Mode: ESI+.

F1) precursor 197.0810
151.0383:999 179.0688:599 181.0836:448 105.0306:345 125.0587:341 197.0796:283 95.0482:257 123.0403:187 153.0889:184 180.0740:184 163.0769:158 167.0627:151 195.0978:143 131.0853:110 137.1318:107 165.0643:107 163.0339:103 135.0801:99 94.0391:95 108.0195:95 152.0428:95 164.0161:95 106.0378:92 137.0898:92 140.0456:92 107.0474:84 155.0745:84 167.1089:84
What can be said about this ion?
Composition C10H13O4+; not identified further. Estimated probability 0.92. Retention time: 130 s.
Assigned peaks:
- m/z 95.0482 C6H7O+
- m/z 107.0474 C7H7O+ (loss of C3H6O3)
- m/z 125.0587 C7H9O2+ (loss of C3H4O2)
- m/z 135.0801 C9H11O+ (loss of CH2O3)
- m/z 151.0383 C8H7O3+ (loss of C2H6O)
- m/z 153.0889 C9H13O2+ (loss of CO2)
- m/z 179.0688 C10H11O3+ (loss of H2O)
- m/z 197.0796 C10H13O4+ (precursor)

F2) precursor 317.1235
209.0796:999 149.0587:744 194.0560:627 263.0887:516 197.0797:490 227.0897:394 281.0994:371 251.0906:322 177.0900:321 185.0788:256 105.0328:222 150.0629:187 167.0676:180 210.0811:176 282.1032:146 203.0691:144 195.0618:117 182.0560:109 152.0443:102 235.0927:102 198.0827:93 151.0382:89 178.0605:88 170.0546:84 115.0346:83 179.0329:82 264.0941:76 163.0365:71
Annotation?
Composition C14H21O8+; not identified further. May be an in-source fragment. Estimated probability 0.98. Retention time: 133 s.
Assigned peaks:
- m/z 105.0328 C7H5O+
- m/z 149.0587 C9H9O2+
- m/z 151.0382 C8H7O3+
- m/z 163.0365 C9H7O3+
- m/z 167.0676 C9H11O3+
- m/z 177.0900 C11H13O2+
- m/z 185.0788 C9H13O4+
- m/z 197.0797 C10H13O4+
- m/z 203.0691 C12H11O3+
- m/z 209.0796 C11H13O4+
- m/z 227.0897 C11H15O5+ (loss of C3H6O3)
- m/z 235.0927 C13H15O4+ (loss of CH6O4)
- m/z 251.0906 C13H15O5+ (loss of CH6O3)
- m/z 263.0887 C14H15O5+ (loss of 3 H2O)
- m/z 281.0994 C14H17O6+ (loss of 2 H2O)

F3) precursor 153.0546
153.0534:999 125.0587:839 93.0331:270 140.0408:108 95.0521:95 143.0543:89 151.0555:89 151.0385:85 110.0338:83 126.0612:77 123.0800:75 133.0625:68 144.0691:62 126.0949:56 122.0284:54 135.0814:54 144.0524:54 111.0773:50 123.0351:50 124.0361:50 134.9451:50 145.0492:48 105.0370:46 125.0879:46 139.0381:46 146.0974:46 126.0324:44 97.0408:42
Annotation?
Composition C8H9O3+; not identified further. Estimated probability 0.99. Retention time: 141 s.
Assigned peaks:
- m/z 93.0331 C6H5O+ (loss of C2H4O2)
- m/z 125.0587 C7H9O2+ (loss of CO)
- m/z 139.0381 C7H7O3+ (loss of CH2)
- m/z 153.0534 C8H9O3+ (precursor)

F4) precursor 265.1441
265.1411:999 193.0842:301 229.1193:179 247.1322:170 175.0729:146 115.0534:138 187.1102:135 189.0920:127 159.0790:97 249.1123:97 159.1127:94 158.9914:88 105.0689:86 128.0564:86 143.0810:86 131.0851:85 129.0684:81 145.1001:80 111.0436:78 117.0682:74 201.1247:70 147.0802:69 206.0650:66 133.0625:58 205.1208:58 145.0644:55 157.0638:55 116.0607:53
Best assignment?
Composition C15H21O4+; not identified further. Estimated probability 0.99. Retention time: 148 s.
Assigned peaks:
- m/z 105.0689 C8H9+
- m/z 111.0436 C6H7O2+
- m/z 115.0534 C9H7+
- m/z 117.0682 C9H9+
- m/z 129.0684 C10H9+
- m/z 131.0851 C10H11+
- m/z 133.0625 C9H9O+
- m/z 145.0644 C10H9O+
- m/z 145.1001 C11H13+
- m/z 147.0802 C10H11O+
- m/z 159.0790 C11H11O+
- m/z 175.0729 C11H11O2+ (loss of C4H10O2)
- m/z 187.1102 C13H15O+ (loss of C2H6O3)
- m/z 189.0920 C12H13O2+ (loss of C3H8O2)
- m/z 193.0842 C11H13O3+ (loss of C4H8O)
- m/z 201.1247 C14H17O+ (loss of CH2O2 + H2O)
- m/z 205.1208 C13H17O2+ (loss of C2H4O2)
- m/z 229.1193 C15H17O2+ (loss of 2 H2O)
- m/z 247.1322 C15H19O3+ (loss of H2O)
- m/z 249.1123 C14H17O4+ (loss of CH4)
- m/z 265.1411 C15H21O4+ (precursor)

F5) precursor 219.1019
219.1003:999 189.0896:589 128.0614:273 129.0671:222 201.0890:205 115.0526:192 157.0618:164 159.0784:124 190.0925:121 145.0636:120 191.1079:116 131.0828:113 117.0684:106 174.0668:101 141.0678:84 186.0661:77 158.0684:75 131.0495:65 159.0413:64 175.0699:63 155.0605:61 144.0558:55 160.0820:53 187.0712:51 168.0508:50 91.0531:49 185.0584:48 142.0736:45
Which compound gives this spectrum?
Composition C13H15O3+; not identified further. Estimated probability 1.00. Retention time: 160 s.
Assigned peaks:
- m/z 91.0531 C7H7+
- m/z 115.0526 C9H7+
- m/z 117.0684 C9H9+
- m/z 131.0495 C9H7O+ (loss of C4H8O2)
- m/z 141.0678 C11H9+ (loss of C2H6O3)
- m/z 145.0636 C10H9O+ (loss of C3H6O2)
- m/z 159.0413 C10H7O2+ (loss of C3H8O)
- m/z 159.0784 C11H11O+ (loss of C2H4O2)
- m/z 185.0584 C12H9O2+ (loss of CH6O)
- m/z 189.0896 C12H13O2+ (loss of CH2O)
- m/z 201.0890 C13H13O2+ (loss of H2O)
- m/z 219.1003 C13H15O3+ (precursor)

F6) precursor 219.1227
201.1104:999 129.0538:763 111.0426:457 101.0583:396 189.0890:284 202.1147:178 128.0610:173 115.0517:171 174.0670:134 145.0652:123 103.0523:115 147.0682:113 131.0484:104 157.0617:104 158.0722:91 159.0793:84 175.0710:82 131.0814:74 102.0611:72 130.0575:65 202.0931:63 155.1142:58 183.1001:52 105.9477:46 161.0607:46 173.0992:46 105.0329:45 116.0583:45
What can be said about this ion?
Ion C10H19O5+, likely [M+H]+ of C10H18O5; structure open. Estimated probability 0.96. Retention time: 162 s.
Assigned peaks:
- m/z 101.0583 C5H9O2+
- m/z 103.0523 C8H7+
- m/z 105.0329 C7H5O+
- m/z 111.0426 C6H7O2+
- m/z 115.0517 C9H7+
- m/z 129.0538 C6H9O3+ (loss of C4H10O2)
- m/z 131.0484 C9H7O+ (loss of CH12O4)
- m/z 183.1001 C10H15O3+ (loss of 2 H2O)
- m/z 201.1104 C10H17O4+ (loss of H2O)
Candidates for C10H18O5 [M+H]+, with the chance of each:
- 6-(2-hydroxybutoxy)-6-oxohexanoic acid, CCC(O)COC(=O)CCCCC(=O)O, p=0.19
- 6-(3-hydroxybutoxy)-6-oxohexanoic acid, CC(O)CCOC(=O)CCCCC(=O)O, p=0.13
- AA-BD linear, O=C(O)CCCCC(=O)OCCCCO, p=0.06
- 6-(3-hydroxybutan-2-yloxy)-6-oxohexanoic acid, CC(O)C(C)OC(=O)CCCCC(=O)O, p=0.04
- not listed, p=0.58

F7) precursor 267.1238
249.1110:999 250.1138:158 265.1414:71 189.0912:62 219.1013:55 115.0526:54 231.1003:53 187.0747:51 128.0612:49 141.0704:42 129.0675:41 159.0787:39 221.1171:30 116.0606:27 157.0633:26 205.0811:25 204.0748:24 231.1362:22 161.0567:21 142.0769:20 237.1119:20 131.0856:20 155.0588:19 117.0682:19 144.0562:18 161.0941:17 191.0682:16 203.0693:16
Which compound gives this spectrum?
Ion C14H19O5+, likely [M+H]+ of C14H18O5; structure open. Estimated probability 0.93. Retention time: 170 s.
Assigned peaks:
- m/z 115.0526 C9H7+
- m/z 129.0675 C10H9+
- m/z 141.0704 C11H9+
- m/z 187.0747 C12H11O2+ (loss of C2H8O3)
- m/z 189.0912 C12H13O2+ (loss of C2H6O3)
- m/z 219.1013 C13H15O3+ (loss of CH4O2)
- m/z 231.1003 C14H15O3+ (loss of 2 H2O)
- m/z 249.1110 C14H17O4+ (loss of H2O)

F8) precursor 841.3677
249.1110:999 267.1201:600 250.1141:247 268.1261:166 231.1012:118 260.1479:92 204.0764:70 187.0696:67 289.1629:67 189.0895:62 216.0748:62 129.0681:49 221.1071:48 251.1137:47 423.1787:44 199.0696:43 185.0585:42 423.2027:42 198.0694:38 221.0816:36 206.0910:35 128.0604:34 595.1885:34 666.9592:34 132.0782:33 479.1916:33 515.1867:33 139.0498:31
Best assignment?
Composition C44H57O16+; not identified further. Estimated probability 0.94. Retention time: 170 s.
Assigned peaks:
- m/z 129.0681 C10H9+
- m/z 185.0585 C12H9O2+
- m/z 189.0895 C12H13O2+
- m/z 231.1012 C14H15O3+
- m/z 249.1110 C14H17O4+
- m/z 267.1201 C14H19O5+
- m/z 289.1629 C14H25O6+
- m/z 423.2027 C22H31O8+
Candidates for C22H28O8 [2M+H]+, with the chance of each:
- Lyoniresinol, COc1cc(C2c3c(cc(OC)c(O)c3OC)CC(CO)C2CO)cc(OC)c1O, p=0.30
- COc1cc(C2c3c(cc(OC)c(OC)c3O)CC(CO)C2CO)cc(OC)c1O, p=0.11
- not listed, p=0.59

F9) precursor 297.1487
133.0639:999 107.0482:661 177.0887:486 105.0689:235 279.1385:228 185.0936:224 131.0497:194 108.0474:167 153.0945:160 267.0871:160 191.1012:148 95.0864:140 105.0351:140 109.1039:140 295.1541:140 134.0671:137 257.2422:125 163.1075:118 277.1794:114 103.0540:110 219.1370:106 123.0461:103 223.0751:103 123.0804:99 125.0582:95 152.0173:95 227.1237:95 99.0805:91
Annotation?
Composition C19H21O3+; not identified further. Estimated probability 0.93. Retention time: 189 s.
Assigned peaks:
- m/z 95.0864 C7H11+
- m/z 99.0805 C6H11O+
- m/z 103.0540 C8H7+
- m/z 105.0689 C8H9+
- m/z 107.0482 C7H7O+
- m/z 123.0804 C8H11O+
- m/z 125.0582 C7H9O2+
- m/z 131.0497 C9H7O+
- m/z 133.0639 C9H9O+
- m/z 177.0887 C11H13O2+
- m/z 185.0936 C13H13O+
- m/z 223.0751 C15H11O2+ (loss of C4H10O)
- m/z 279.1385 C19H19O2+ (loss of H2O)

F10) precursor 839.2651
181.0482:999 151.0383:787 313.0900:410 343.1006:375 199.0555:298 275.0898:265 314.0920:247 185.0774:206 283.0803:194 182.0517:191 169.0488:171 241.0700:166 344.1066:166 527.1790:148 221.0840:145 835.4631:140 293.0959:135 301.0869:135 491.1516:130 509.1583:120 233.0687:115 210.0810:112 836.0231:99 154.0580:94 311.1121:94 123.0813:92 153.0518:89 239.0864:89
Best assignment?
Ion C38H47O21+, likely [M+H]+ of C38H46O21; structure open. Likely class: Tannins. Estimated probability 0.93. Retention time: 192 s.
Assigned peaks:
- m/z 123.0813 C8H11O+
- m/z 151.0383 C8H7O3+
- m/z 169.0488 C8H9O4+
- m/z 181.0482 C9H9O4+
- m/z 239.0864 C19H11+
- m/z 241.0700 C11H13O6+
- m/z 275.0898 C15H15O5+
- m/z 283.0803 C13H15O7+
- m/z 293.0959 C22H13O+
- m/z 311.1121 C15H19O7+
- m/z 313.0900 C14H17O8+
- m/z 343.1006 C15H19O9+
- m/z 491.1516 C24H27O11+
- m/z 509.1583 C24H29O12+

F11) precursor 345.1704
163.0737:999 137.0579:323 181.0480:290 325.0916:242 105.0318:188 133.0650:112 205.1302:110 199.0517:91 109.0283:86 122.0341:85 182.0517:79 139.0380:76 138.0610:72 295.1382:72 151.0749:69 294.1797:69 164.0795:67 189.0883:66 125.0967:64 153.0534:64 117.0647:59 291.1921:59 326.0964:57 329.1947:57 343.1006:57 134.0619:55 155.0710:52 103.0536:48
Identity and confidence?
Composition C20H25O5+; not identified further. Estimated probability 1.00. Retention time: 192 s.
Assigned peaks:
- m/z 103.0536 C8H7+
- m/z 105.0318 C7H5O+
- m/z 109.0283 C6H5O2+
- m/z 125.0967 C8H13O+
- m/z 133.0650 C9H9O+
- m/z 137.0579 C8H9O2+
- m/z 139.0380 C7H7O3+
- m/z 151.0749 C9H11O2+
- m/z 153.0534 C8H9O3+
- m/z 155.0710 C8H11O3+
- m/z 163.0737 C10H11O2+
- m/z 181.0480 C9H9O4+
- m/z 189.0883 C12H13O2+
Candidates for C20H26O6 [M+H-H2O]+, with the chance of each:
- Secoisolariciresinol, COc1cc(CC(CO)C(CO)Cc2ccc(O)c(OC)c2)ccc1O, p=0.10
- not listed, p=0.90

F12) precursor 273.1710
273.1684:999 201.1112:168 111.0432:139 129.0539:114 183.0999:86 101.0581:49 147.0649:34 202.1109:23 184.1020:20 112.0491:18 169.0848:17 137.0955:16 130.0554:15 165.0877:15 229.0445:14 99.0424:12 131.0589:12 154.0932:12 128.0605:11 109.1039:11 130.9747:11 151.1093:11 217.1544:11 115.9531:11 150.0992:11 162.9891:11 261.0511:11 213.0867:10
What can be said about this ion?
Composition C14H25O5+; not identified further. Estimated probability 0.98. Retention time: 205 s.
Assigned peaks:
- m/z 99.0424 C5H7O2+
- m/z 101.0581 C5H9O2+
- m/z 111.0432 C6H7O2+
- m/z 129.0539 C6H9O3+
- m/z 137.0955 C9H13O+
- m/z 147.0649 C6H11O4+
- m/z 151.1093 C10H15O+
- m/z 169.0848 C9H13O3+
- m/z 183.0999 C10H15O3+ (loss of C4H10O2)
- m/z 201.1112 C10H17O4+ (loss of C4H8O)
- m/z 273.1684 C14H25O5+ (precursor)

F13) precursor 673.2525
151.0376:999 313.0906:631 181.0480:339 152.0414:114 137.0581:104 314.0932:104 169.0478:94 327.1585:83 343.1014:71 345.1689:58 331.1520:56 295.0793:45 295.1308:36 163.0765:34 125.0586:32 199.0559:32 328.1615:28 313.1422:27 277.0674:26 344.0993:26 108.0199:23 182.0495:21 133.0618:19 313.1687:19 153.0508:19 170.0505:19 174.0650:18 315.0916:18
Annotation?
Composition C34H41O14+; not identified further. Estimated probability 0.99. Retention time: 207 s.
Assigned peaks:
- m/z 137.0581 C8H9O2+
- m/z 151.0376 C8H7O3+
- m/z 169.0478 C8H9O4+
- m/z 181.0480 C9H9O4+
- m/z 295.0793 C14H15O7+
- m/z 313.0906 C14H17O8+
- m/z 327.1585 C20H23O4+
- m/z 331.1520 C19H23O5+
- m/z 343.1014 C15H19O9+
- m/z 345.1689 C20H25O5+

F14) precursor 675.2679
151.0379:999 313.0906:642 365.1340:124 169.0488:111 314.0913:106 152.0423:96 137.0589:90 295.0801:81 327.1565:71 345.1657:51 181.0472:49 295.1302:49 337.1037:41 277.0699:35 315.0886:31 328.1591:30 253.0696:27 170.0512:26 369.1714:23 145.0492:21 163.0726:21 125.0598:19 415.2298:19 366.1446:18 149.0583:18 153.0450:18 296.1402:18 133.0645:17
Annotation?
Ion C34H43O14+, likely [M+H]+ of C34H42O14; structure open. Likely class: Lignan glycosides. Estimated probability 0.98. Retention time: 208 s.
Assigned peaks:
- m/z 137.0589 C8H9O2+
- m/z 151.0379 C8H7O3+
- m/z 169.0488 C8H9O4+
- m/z 181.0472 C9H9O4+
- m/z 295.0801 C14H15O7+
- m/z 295.1302 C19H19O3+
- m/z 313.0906 C14H17O8+
- m/z 327.1565 C20H23O4+
- m/z 337.1037 C20H17O5+
Candidates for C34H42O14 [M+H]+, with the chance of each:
- COc1cc(CC(CO)C(CO)Cc2ccc(OC3OC(COC(=O)c4ccc(O)c(OC)c4)C(O)C(O)C3O)c(OC)c2)ccc1O, p=0.48
- not listed, p=0.52

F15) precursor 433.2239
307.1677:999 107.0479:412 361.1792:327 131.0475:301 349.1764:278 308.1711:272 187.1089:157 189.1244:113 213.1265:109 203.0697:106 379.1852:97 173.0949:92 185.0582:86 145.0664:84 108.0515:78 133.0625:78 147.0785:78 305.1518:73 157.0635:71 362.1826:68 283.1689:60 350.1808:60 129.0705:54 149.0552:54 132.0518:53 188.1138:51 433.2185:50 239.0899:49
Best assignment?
Ion C24H33O7+, likely [M+H]+ of C24H32O7; structure open. Estimated probability 0.98. Retention time: 213 s.
Assigned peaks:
- m/z 107.0479 C7H7O+
- m/z 129.0705 C10H9+
- m/z 131.0475 C9H7O+
- m/z 133.0625 C9H9O+
- m/z 147.0785 C10H11O+
- m/z 157.0635 C11H9O+
- m/z 173.0949 C12H13O+
- m/z 185.0582 C12H9O2+
- m/z 187.1089 C13H15O+
- m/z 189.1244 C13H17O+
- m/z 203.0697 C12H11O3+
- m/z 213.1265 C15H17O+
- m/z 239.0899 C12H15O5+
- m/z 283.1689 C19H23O2+
- m/z 305.1518 C21H21O2+
- m/z 307.1677 C21H23O2+
- m/z 349.1764 C23H25O3+ (loss of CH8O4)
- m/z 361.1792 C24H25O3+ (loss of H8O4)
- m/z 379.1852 C24H27O4+ (loss of 3 H2O)
- m/z 433.2185 C24H33O7+ (precursor)

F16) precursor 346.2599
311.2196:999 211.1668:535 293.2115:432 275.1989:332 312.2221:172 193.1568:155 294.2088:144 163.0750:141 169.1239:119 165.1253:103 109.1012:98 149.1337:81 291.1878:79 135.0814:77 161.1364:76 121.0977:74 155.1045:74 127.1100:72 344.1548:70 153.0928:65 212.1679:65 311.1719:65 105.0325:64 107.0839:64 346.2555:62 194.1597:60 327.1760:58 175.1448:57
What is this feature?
Ion C18H36NO5+, likely [M+NH4]+ of C18H32O5; structure open. Estimated probability 0.93. Retention time: 226 s.
Assigned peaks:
- m/z 105.0325 C7H5O+
- m/z 107.0839 C8H11+
- m/z 109.1012 C8H13+
- m/z 127.1100 C8H15O+
- m/z 135.0814 C9H11O+
- m/z 155.1045 C9H15O2+
- m/z 163.0750 C10H11O2+
- m/z 165.1253 C11H17O+
- m/z 211.1668 C13H23O2+
- m/z 275.1989 C18H27O2+ (loss of H9NO3)
- m/z 293.2115 C18H29O3+ (loss of 2 H2O + NH3)
- m/z 311.2196 C18H31O4+ (loss of H2O + NH3)
- m/z 346.2555 C18H36NO5+ (precursor)

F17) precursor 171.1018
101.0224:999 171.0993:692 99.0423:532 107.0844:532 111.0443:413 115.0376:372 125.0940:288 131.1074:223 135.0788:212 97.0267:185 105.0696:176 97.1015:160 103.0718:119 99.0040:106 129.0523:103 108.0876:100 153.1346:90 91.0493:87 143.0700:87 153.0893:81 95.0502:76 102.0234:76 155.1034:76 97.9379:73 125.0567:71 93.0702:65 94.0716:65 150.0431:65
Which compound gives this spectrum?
Composition C9H15O3+; not identified further. Estimated probability 0.97. Retention time: 241 s.
Assigned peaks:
- m/z 93.0702 C7H9+ (loss of C2H6O3)
- m/z 95.0502 C6H7O+ (loss of C3H8O2)
- m/z 97.0267 C5H5O2+ (loss of C4H10O)
- m/z 97.1015 C7H13+ (loss of C2H2O3)
- m/z 99.0423 C5H7O2+ (loss of C4H8O)
- m/z 101.0224 C4H5O3+ (loss of C5H10)
- m/z 105.0696 C8H9+ (loss of CH6O3)
- m/z 107.0844 C8H11+ (loss of CH2O2 + H2O)
- m/z 111.0443 C6H7O2+ (loss of C3H8O)
- m/z 115.0376 C5H7O3+ (loss of C4H8)
- m/z 125.0940 C8H13O+ (loss of CH2O2)
- m/z 129.0523 C6H9O3+ (loss of C3H6)
- m/z 135.0788 C9H11O+ (loss of 2 H2O)
- m/z 143.0700 C7H11O3+ (loss of C2H4)
- m/z 153.0893 C9H13O2+ (loss of H2O)
- m/z 171.0993 C9H15O3+ (precursor)

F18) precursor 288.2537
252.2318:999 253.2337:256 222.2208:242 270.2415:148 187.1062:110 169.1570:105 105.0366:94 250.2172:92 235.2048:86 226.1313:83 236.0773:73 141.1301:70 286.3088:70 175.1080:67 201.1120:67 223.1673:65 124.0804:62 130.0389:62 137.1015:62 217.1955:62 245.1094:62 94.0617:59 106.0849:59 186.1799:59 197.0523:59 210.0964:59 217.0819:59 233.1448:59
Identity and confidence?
Composition C16H34NO3+; not identified further. Estimated probability 0.91. Retention time: 250 s.
Assigned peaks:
- m/z 106.0849 C4H12NO2+
- m/z 169.1570 C11H21O+
- m/z 217.1955 C16H25+ (loss of H9NO3)
- m/z 222.2208 C15H28N+ (loss of CH6O3)
- m/z 235.2048 C16H27O+ (loss of 2 H2O + NH3)
- m/z 252.2318 C16H30NO+ (loss of 2 H2O)
- m/z 270.2415 C16H32NO2+ (loss of H2O)

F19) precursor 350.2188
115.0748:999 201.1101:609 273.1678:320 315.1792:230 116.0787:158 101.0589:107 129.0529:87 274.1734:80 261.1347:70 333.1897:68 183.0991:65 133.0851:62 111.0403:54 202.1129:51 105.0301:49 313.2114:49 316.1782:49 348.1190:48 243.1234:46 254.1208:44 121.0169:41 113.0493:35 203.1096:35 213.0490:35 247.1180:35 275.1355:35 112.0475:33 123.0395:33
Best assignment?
Ion C16H32NO7+, likely [M+NH4]+ of C16H28O7; structure open. Estimated probability 0.93. Retention time: 254 s.
Assigned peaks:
- m/z 101.0589 C5H9O2+
- m/z 115.0748 C6H11O2+
- m/z 129.0529 C6H9O3+
- m/z 133.0851 C6H13O3+
- m/z 183.0991 C10H15O3+
- m/z 201.1101 C10H17O4+
- m/z 254.1208 C9H20NO7+ (loss of C7H12)
- m/z 273.1678 C14H25O5+ (loss of C2H7NO2)
- m/z 315.1792 C16H27O6+ (loss of H2O + NH3)
- m/z 333.1897 C16H29O7+ (loss of NH3)

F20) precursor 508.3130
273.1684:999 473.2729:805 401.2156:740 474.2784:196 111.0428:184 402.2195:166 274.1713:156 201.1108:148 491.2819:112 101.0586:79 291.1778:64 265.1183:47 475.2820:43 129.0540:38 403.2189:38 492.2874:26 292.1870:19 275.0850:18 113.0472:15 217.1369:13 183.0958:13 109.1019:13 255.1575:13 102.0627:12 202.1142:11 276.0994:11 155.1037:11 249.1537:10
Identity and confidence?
Ion C24H46NO10+, likely [M+NH4]+ of C24H42O10; structure open. Estimated probability 0.98. Retention time: 280 s.
Assigned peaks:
- m/z 101.0586 C5H9O2+
- m/z 111.0428 C6H7O2+
- m/z 201.1108 C10H17O4+
- m/z 265.1183 C18H17O2+
- m/z 273.1684 C14H25O5+
- m/z 291.1778 C14H27O6+
- m/z 473.2729 C24H41O9+ (loss of H2O + NH3)
- m/z 491.2819 C24H43O10+ (loss of NH3)
Candidates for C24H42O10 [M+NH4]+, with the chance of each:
- O=C(CCCCC(=O)OCCCCOC(=O)CCCCC(=O)OCCCCO)OCCCCO, p=0.41
- not listed, p=0.59

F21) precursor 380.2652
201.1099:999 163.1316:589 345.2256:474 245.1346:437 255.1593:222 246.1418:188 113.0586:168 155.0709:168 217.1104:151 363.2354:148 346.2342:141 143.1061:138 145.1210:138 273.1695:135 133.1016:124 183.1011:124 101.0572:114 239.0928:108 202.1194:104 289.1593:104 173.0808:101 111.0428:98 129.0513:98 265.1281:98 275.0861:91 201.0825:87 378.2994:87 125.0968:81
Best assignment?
Ion C18H38NO7+, likely [M+NH4]+ of C18H34O7; structure open. Estimated probability 0.94. Retention time: 281 s.
Assigned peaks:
- m/z 101.0572 C5H9O2+
- m/z 111.0428 C6H7O2+
- m/z 113.0586 C6H9O2+
- m/z 125.0968 C8H13O+
- m/z 133.1016 C10H13+
- m/z 143.1061 C8H15O2+
- m/z 145.1210 C8H17O2+
- m/z 155.0709 C8H11O3+
- m/z 163.1316 C8H19O3+
- m/z 173.0808 C8H13O4+
- m/z 183.1011 C10H15O3+
- m/z 201.1099 C10H17O4+
- m/z 265.1281 C11H21O7+
- m/z 345.2256 C18H33O6+ (loss of H2O + NH3)
- m/z 363.2354 C18H35O7+ (loss of NH3)

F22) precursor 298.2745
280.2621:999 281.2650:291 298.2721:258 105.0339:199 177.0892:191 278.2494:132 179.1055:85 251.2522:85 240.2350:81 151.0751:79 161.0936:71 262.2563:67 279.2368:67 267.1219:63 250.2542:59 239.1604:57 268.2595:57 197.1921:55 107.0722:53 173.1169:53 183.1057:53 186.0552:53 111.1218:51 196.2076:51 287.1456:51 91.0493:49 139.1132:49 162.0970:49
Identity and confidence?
Composition C18H36NO2+; not identified further. Estimated probability 0.95. Retention time: 283 s.
Assigned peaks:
- m/z 250.2542 C17H32N+ (loss of CH4O2)
- m/z 268.2595 C17H34NO+ (loss of CH2O)
- m/z 280.2621 C18H34NO+ (loss of H2O)
- m/z 298.2721 C18H36NO2+ (precursor)

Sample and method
Organism: Homo sapiens
Acquired on: maXis
Run details: material: skin swab
Study: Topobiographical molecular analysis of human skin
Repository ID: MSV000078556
